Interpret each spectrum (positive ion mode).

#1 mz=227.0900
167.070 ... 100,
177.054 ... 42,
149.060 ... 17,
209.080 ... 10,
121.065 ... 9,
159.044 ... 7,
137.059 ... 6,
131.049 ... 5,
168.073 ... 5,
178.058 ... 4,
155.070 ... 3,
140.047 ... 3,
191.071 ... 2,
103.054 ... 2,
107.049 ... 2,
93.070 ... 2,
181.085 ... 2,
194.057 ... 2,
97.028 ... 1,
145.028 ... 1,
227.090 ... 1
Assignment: Likely formula C11H14O5 ([M+H]+, ion C11H15O5+). Elutes at 112 s.

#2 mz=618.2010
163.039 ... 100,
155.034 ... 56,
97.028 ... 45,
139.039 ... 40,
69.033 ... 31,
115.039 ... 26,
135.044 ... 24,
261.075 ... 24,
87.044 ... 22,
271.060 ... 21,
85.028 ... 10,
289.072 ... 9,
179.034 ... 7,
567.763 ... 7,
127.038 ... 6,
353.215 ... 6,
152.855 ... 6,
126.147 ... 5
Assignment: Fragments: 163.039 C9H7O3+, 155.034 C7H7O4+. Likely formula C26H32O16 ([M+NH4]+, ion C26H36NO16+). Elutes at 108 s.
Candidates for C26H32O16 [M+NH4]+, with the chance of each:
OCC1OC(OC2COC(OC3C(O)c4c(O)cc(O)cc4OC3c3ccc(O)c(O)c3)C(O)C2O)C(O)C(O)C1O (10%)
other (90%)

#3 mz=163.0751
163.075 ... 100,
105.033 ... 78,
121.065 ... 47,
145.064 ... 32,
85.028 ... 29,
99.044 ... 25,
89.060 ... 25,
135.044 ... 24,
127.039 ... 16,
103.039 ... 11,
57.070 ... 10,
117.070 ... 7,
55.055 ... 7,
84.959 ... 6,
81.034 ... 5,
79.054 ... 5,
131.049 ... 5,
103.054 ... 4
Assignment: The ion is C10H11O2+. May be an in-source fragment. Elutes at 115 s.

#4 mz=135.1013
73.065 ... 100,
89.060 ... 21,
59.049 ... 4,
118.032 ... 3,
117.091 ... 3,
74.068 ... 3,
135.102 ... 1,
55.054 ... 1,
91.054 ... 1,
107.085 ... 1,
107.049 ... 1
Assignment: The ion is C6H15O3+. Likely class: Organooxygen compounds. Elutes at 107 s.

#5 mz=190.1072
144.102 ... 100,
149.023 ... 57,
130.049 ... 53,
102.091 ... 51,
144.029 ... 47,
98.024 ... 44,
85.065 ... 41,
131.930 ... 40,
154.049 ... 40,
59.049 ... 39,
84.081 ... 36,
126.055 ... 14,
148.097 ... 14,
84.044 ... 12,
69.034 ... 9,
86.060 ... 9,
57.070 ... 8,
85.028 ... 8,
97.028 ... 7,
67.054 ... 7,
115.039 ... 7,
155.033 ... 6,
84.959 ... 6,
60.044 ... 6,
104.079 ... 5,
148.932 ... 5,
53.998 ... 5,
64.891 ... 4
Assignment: The ion is C8H16NO4+. Elutes at 108 s.

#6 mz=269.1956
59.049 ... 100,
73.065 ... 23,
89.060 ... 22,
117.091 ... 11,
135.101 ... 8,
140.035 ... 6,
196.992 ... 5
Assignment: The ion is C12H29O6+. Likely class: Organooxygen compounds. Elutes at 115 s.

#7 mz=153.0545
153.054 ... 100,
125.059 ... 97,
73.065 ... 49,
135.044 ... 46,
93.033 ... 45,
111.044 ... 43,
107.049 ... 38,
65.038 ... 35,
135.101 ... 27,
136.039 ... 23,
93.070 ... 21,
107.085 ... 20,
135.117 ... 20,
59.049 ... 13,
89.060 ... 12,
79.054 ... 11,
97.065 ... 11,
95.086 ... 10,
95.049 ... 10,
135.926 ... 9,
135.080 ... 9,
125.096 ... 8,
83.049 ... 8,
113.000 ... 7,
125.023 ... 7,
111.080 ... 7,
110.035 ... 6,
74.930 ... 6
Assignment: Main product ions: 135.044 C8H7O2+, 125.059 C7H9O2+, 111.044 C6H7O2+, 107.049 C7H7O+, 93.033 C6H5O+, 65.038 C5H5+. The ion is C8H9O3+. Elutes at 109 s.

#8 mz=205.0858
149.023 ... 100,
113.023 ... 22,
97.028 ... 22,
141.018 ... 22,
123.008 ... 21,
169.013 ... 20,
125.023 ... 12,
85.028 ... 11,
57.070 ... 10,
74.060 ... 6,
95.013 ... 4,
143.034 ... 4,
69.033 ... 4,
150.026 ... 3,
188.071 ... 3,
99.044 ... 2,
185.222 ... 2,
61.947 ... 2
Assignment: The ion is C12H13O3+. Elutes at 108 s.

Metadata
Listed for the study as a whole: Bacteria, Fungi
Instrument: Q Exactive Plus
Study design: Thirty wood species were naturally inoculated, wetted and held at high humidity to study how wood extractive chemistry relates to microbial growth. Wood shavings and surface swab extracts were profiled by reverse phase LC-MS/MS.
Method: reverse phase LC-MS/MS, Q Exactive Plus
Extract: 50% methanol soak
Material: wood shavings extract
Data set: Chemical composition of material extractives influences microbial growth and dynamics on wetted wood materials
